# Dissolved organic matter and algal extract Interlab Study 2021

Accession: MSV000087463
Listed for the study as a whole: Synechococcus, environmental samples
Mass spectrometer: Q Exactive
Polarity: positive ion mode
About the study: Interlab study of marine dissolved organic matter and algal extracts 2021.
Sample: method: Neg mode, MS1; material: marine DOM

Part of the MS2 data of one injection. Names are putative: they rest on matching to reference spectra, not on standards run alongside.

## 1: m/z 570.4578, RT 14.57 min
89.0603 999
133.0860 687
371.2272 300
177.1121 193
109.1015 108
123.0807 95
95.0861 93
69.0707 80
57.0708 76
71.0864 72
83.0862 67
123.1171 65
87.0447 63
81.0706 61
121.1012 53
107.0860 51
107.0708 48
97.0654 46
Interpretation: Ion C29H64NO9+, likely [M+NH4]+ of C29H60O9; structure open. Class: Organooxygen compounds. (p = 0.91).
Structure candidates for C29H60O9 [M+NH4]+, most likely first: CCCCCCCCCCCC(C)OCCOCCOCCOCCOCCOCCOCCOCCO: 0.26; CCCCCCCCCCCCCOCCOCCOCCOCCOCCOCCOCCOCCO: 0.14; CCCCCCCCCCC(CC)OCCOCCOCCOCCOCCOCCOCCOCCO (in silico): 0.04; CCCCCCC(CCCCCC)OCCOCCOCCOCCOCCOCCOCCOCCO (in silico): 0.03; something else: 0.53
Fragment ions: 177.1121 = C8H17O4+; 123.1171 = C9H15+; 109.1015 = C8H13+; 107.0860 = C8H11+; 107.0708 = C4H11O3+; 97.0654 = C6H9O+; 95.0861 = C7H11+; 89.0603 = C4H9O2+; 87.0447 = C4H7O2+; 83.0862 = C6H11+; 81.0706 = C6H9+; 71.0864 = C5H11+; 69.0707 = C5H9+; 57.0708 = C4H9+

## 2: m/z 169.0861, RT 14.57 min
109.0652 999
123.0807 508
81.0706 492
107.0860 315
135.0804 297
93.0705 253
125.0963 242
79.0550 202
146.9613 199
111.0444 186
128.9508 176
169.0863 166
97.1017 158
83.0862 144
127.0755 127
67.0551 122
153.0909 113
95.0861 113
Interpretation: Ion formula C9H13O3+; adduct and structure open. (p = 0.99).
Fragment ions: 169.0863 = C9H13O3+ (precursor); 127.0755 = C7H11O2+; 125.0963 = C8H13O+; 111.0444 = C6H7O2+; 109.0652 = C7H9O+; 107.0860 = C8H11+; 97.1017 = C7H13+; 95.0861 = C7H11+; 93.0705 = C7H9+; 83.0862 = C6H11+; 81.0706 = C6H9+; 79.0550 = C6H7+; 67.0551 = C5H7+

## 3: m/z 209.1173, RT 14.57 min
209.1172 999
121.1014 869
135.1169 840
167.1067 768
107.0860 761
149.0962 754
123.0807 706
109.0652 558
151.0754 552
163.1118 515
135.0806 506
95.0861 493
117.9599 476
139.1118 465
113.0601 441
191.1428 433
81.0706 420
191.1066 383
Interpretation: Ion formula C12H17O3+; adduct and structure open. (p = 1.00).
Fragment ions: 209.1172 = C12H17O3+ (precursor); 191.1066 = C12H15O2+; 167.1067 = C10H15O2+; 163.1118 = C11H15O+; 151.0754 = C9H11O2+; 149.0962 = C10H13O+; 139.1118 = C9H15O+; 135.1169 = C10H15+; 135.0806 = C9H11O+; 113.0601 = C6H9O2+; 109.0652 = C7H9O+; 107.0860 = C8H11+; 95.0861 = C7H11+; 81.0706 = C6H9+

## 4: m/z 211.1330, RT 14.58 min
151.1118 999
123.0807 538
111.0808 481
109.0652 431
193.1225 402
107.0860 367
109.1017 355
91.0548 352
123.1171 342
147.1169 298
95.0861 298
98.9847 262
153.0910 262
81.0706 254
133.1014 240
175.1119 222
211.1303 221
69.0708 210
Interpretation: Ion C12H19O3+, likely [M+H]+ of C12H18O3; structure open. (p = 0.85).
Structure candidates for C12H18O3 [M+H]+, most likely first: Jasmonic acid, CCC=CCC1C(=O)CCC1CC(=O)O: 0.12; something else: 0.88
Fragment ions: 193.1225 = C12H17O2+; 175.1119 = C12H15O+; 153.0910 = C9H13O2+; 151.1118 = C10H15O+; 147.1169 = C11H15+; 123.1171 = C9H15+; 111.0808 = C7H11O+; 109.1017 = C8H13+; 109.0652 = C7H9O+; 107.0860 = C8H11+; 95.0861 = C7H11+; 91.0548 = C7H7+; 81.0706 = C6H9+; 69.0708 = C5H9+

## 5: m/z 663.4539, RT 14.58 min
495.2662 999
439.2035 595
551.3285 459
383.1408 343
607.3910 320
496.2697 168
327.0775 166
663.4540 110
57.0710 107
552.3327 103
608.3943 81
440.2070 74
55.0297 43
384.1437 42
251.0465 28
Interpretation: Neutral formula C42H63O4P ([M+H]+); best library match Tris(2,4-di-tert-butylphenyl)phosphate, SMILES CC(C)(C)c1ccc(OP(=O)(Oc2ccc(C(C)(C)C)cc2C(C)(C)C)Oc2ccc(C(C)(C)C)cc2C(C)(C)C)c(C(C)(C)C)c1.
Fragment ions: 663.4540 = C42H64O4P+ (precursor); 607.3910 = C38H56O4P+; 551.3285 = C34H48O4P+; 495.2662 = C30H40O4P+; 439.2035 = C26H32O4P+; 383.1408 = C22H24O4P+

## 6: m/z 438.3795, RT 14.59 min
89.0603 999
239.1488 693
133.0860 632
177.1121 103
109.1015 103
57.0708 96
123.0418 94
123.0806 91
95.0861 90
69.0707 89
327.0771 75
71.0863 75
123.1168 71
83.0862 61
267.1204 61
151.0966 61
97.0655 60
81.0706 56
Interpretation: Ion C23H52NO6+, likely [M+NH4]+ of C23H48O6; structure open. Class: Organooxygen compounds. (p = 0.95).
Structure candidates for C23H48O6 [M+NH4]+, most likely first: 2-[2-[2-[2-(2-tridecoxyethoxy)ethoxy]ethoxy]ethoxy]ethanol, CCCCCCCCCCCCCOCCOCCOCCOCCOCCO: 0.22; CCCCCCCCCCCC(C)OCCOCCOCCOCCOCCO (in silico): 0.05; something else: 0.73
Fragment ions: 239.1488 = C10H23O6+; 151.0966 = C6H15O4+; 123.1168 = C9H15+; 109.1015 = C8H13+; 97.0655 = C6H9O+; 95.0861 = C7H11+; 83.0862 = C6H11+; 81.0706 = C6H9+; 71.0863 = C5H11+; 69.0707 = C5H9+; 57.0708 = C4H9+

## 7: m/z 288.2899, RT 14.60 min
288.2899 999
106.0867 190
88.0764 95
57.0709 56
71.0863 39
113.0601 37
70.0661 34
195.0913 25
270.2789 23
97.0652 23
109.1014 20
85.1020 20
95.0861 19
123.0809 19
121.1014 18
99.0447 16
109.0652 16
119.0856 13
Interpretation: Ion formula C17H38NO2+; adduct and structure open. (p = 1.00).
Fragment ions: 288.2899 = C17H38NO2+ (precursor); 109.1014 = C8H13+; 97.0652 = C6H9O+; 95.0861 = C7H11+; 85.1020 = C6H13+; 71.0863 = C5H11+; 57.0709 = C4H9+

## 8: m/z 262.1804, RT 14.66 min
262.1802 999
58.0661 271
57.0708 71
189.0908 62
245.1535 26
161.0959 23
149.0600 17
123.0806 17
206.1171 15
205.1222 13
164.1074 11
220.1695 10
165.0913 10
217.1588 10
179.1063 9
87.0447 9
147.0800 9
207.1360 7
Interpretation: Ion formula C16H24NO2+; adduct and structure open. (p = 1.00).
Fragment ions: 262.1802 = C16H24NO2+ (precursor); 245.1535 = C16H21O2+; 205.1222 = C13H17O2+; 189.0908 = C12H13O2+; 161.0959 = C11H13O+; 149.0600 = C9H9O2+; 58.0661 = C3H8N+; 57.0708 = C4H9+

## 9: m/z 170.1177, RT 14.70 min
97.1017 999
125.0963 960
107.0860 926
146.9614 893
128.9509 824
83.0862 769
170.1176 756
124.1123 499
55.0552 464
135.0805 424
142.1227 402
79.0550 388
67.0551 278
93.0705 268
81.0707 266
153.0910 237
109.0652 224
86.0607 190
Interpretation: Ion formula C9H16NO2+; adduct and structure open. (p = 0.99).
Fragment ions: 170.1176 = C9H16NO2+ (precursor); 153.0910 = C9H13O2+; 142.1227 = C8H16NO+; 135.0805 = C9H11O+; 125.0963 = C8H13O+; 124.1123 = C8H14N+; 109.0652 = C7H9O+; 107.0860 = C8H11+; 97.1017 = C7H13+; 93.0705 = C7H9+; 86.0607 = C4H8NO+; 83.0862 = C6H11+; 81.0707 = C6H9+; 79.0550 = C6H7+; 67.0551 = C5H7+; 55.0552 = C4H7+

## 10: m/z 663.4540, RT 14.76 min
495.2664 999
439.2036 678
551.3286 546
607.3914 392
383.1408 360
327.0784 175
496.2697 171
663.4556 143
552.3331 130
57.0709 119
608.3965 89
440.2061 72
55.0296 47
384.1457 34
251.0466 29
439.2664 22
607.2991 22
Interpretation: Putatively Tris(2,4-di-tert-butylphenyl)phosphate (C42H63O4P, [M+H]+): CC(C)(C)c1cc(C(C)(C)C)ccc1OP(=O)(Oc1ccc(C(C)(C)C)cc1C(C)(C)C)Oc1ccc(C(C)(C)C)cc1C(C)(C)C. (Organic acids and derivatives > Organic phosphoric acids and derivatives).
Fragment ions: 663.4556 = C42H64O4P+ (precursor); 607.3914 = C38H56O4P+; 551.3286 = C34H48O4P+; 495.2664 = C30H40O4P+; 439.2036 = C26H32O4P+; 383.1408 = C22H24O4P+; 327.0784 = C18H16O4P+

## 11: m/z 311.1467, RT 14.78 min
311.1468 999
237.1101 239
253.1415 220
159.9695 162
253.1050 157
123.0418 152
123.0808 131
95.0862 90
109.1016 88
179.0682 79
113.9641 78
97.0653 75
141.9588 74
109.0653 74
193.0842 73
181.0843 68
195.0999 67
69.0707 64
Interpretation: Ion C14H24NaO6+, likely [M+Na]+ of C14H24O6; structure open. (p = 0.91).
Fragment ions: 311.1468 = C14H24NaO6+ (precursor); 253.1415 = C12H22NaO4+; 253.1050 = C11H18NaO5+; 237.1101 = C11H18NaO4+; 195.0999 = C9H16NaO3+; 193.0842 = C9H14NaO3+; 181.0843 = C8H14NaO3+; 179.0682 = C8H12NaO3+; 123.0418 = C5H8NaO2+; 109.1016 = C8H13+; 109.0653 = C7H9O+; 97.0653 = C6H9O+; 95.0862 = C7H11+; 69.0707 = C5H9+
